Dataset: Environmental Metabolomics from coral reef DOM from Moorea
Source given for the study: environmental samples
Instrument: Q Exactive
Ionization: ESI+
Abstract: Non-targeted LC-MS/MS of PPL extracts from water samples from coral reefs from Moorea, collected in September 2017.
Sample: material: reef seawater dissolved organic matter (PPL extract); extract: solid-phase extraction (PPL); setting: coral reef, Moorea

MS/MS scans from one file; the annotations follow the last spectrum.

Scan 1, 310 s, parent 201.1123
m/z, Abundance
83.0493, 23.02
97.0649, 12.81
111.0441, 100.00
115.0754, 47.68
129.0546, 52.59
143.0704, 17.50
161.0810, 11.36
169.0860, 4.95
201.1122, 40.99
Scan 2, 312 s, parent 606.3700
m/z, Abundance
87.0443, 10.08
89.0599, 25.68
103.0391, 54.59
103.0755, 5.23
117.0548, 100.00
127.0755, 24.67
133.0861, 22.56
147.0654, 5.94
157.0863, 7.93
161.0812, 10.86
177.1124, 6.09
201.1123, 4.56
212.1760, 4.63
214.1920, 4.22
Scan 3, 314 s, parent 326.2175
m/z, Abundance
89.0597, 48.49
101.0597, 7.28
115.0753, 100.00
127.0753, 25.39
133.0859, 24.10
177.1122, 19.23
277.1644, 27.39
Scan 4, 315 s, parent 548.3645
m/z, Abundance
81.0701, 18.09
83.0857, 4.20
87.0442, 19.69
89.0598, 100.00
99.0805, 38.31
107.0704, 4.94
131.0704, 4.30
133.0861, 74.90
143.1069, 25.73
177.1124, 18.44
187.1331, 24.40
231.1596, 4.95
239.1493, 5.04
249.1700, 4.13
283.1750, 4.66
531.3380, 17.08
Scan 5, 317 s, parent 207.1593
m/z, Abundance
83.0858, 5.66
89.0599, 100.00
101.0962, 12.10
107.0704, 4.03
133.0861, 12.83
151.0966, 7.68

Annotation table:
1 (201.1123): The ion is C10H17O4+.
Peak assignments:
  201.1122 C10H17O4+ (precursor)
  169.0860 C9H13O3+
  161.0810 C7H13O4+
  143.0704 C7H11O3+
  129.0546 C6H9O3+
  115.0754 C6H11O2+
  111.0441 C6H7O2+
  97.0649 C6H9O+
  83.0493 C5H7O+
2 (606.3700): Likely formula C26H52O14 ([M+NH4]+, ion C26H56NO14+).
Peak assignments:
  201.1123 C10H17O4+
  177.1124 C8H17O4+
  161.0812 C7H13O4+
  157.0863 C8H13O3+
  147.0654 C6H11O4+
  133.0861 C6H13O3+
  127.0755 C7H11O2+
  117.0548 C5H9O3+
  103.0755 C5H11O2+
  103.0391 C4H7O3+
  89.0599 C4H9O2+
  87.0443 C4H7O2+
3 (326.2175): Likely formula C14H28O7 ([M+NH4]+, ion C14H32NO7+).
Peak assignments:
  277.1644 C13H25O6+
  177.1122 C8H17O4+
  133.0859 C6H13O3+
  127.0753 C7H11O2+
  115.0753 C6H11O2+
  101.0597 C5H9O2+
  89.0597 C4H9O2+
4 (548.3645): Likely formula C24H50O12 ([M+NH4]+, ion C24H54NO12+). (p = 0.99).
Peak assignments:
  531.3380 C24H51O12+
  283.1750 C12H27O7+
  249.1700 C12H25O5+
  239.1493 C10H23O6+
  231.1596 C12H23O4+
  187.1331 C10H19O3+
  177.1124 C8H17O4+
  143.1069 C8H15O2+
  133.0861 C6H13O3+
  131.0704 C6H11O3+
  107.0704 C4H11O3+
  99.0805 C6H11O+
  89.0598 C4H9O2+
  87.0442 C4H7O2+
  83.0857 C6H11+
  81.0701 C6H9+
5 (207.1593): C10H22O4, seen as [M+H]+; assigned to Triethylene glycol monobutyl ether, CCCCOCCOCCOCCO.
Peak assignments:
  151.0966 C6H15O4+
  133.0861 C6H13O3+
  107.0704 C4H11O3+
  101.0962 C6H13O+
  89.0599 C4H9O2+
  83.0858 C6H11+
Chance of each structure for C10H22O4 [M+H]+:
  Triethylene glycol monobutyl ether, CCCCOCCOCCOCCO: 98%
  other: 2%
